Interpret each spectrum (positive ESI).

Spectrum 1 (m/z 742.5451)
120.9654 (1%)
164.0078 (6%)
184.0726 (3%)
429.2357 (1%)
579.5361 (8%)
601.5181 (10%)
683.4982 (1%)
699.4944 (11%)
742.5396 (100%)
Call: The ion is C39H78NNaO8P+. Likely class: Glycerophospholipids. (p = 0.99). RT 7.4 min.
Annotated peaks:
- 742.5396 = C39H78NNaO8P+ (precursor)
- 699.4944 = C37H73NaO8P+ (C2H5N lost)
- 601.5181 = C37H70NaO4+
- 429.2357 = C20H39NaO6P+
- 164.0078 = C2H8NNaO4P+

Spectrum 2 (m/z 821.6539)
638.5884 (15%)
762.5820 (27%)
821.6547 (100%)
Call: C46H91N2NaO6P+; most likely C46H91N2O6P as [M+Na]+. No structure assigned. (p = 0.98). RT 7.8 min.
Annotated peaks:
- 821.6547 = C46H91N2NaO6P+ (precursor)
- 762.5820 = C43H82NNaO6P+ (C3H9N lost)

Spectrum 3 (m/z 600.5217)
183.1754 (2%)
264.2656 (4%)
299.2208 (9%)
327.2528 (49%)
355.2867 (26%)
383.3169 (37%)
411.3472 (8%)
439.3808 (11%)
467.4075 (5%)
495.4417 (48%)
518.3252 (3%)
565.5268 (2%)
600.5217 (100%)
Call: [M+NH4]+ of TG 32:0, C35H66O6 (rule-based lipid annotation). RT 7.9 min.
Annotated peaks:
- 600.5217 = C35H70NO6+ (precursor)
- 495.4417 = C31H59O4+
- 467.4075 = C29H55O4+
- 439.3808 = C27H51O4+
- 411.3472 = C25H47O4+
- 383.3169 = C23H43O4+
- 355.2867 = C21H39O4+
- 327.2528 = C19H35O4+
- 299.2208 = C17H31O4+

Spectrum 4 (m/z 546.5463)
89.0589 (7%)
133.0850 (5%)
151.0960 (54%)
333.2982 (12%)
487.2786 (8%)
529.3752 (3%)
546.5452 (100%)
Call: Unassigned. RT 8.1 min.

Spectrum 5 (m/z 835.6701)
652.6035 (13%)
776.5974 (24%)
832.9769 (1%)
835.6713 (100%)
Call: [M+Na]+ of SM 42:2;O2, C47H93N2O6P. (p = 0.95). RT 8.1 min.
Annotated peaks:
- 835.6713 = C47H93N2NaO6P+ (precursor)
- 776.5974 = C44H84NNaO6P+ (C3H9N lost)

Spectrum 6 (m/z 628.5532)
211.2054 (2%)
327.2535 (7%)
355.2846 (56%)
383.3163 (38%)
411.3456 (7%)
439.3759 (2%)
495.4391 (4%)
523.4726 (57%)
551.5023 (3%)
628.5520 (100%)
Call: triacylglycerol; TG 34:0; C37H70O6; [M+NH4]+. Only the total of carbons and double bonds is known. RT 8.4 min.
Annotated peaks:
- 628.5520 = C37H74NO6+ (precursor)
- 551.5023 = C35H67O4+ (C2H7NO2 lost)
- 523.4726 = C33H63O4+
- 495.4391 = C31H59O4+
- 411.3456 = C25H47O4+
- 383.3163 = C23H43O4+
- 355.2846 = C21H39O4+
- 327.2535 = C19H35O4+

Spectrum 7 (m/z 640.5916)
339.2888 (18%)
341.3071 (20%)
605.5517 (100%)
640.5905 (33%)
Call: The ion is C39H78NO5+. Likely class: Glycerolipids. (p = 1.00). RT 8.5 min.
Annotated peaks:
- 640.5905 = C39H78NO5+ (precursor)
- 605.5517 = C39H73O4+ (H2O + NH3 lost)
- 339.2888 = C21H39O3+

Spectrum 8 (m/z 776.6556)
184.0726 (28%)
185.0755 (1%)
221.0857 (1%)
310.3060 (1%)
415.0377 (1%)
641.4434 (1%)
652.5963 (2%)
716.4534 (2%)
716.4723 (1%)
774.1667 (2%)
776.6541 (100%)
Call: Level 3: PC O-36:0 | C44H90NO7P | [M+H]+. Only the total of carbons and double bonds is known. RT 8.5 min.
Annotated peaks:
- 776.6541 = C44H91NO7P+ (precursor)
- 184.0726 = C5H15NO4P+

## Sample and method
Organism or sample type: Ovis aries
Study design: Pregnant sheep were exposed to three doses of bisphenol A (BPA) during gestation, and plasma lipid profiles were compared with untreated controls. The aim is to test whether gestational BPA exposure alters circulating free fatty acids and causes dyslipidemia.
Treatment: gestational BPA
Dose: low
Material: plasma
Data set: Metabolomics Workbench ST000686 - GNPS - Lipodomics and Gestational bisphenol A (BPA) exposure
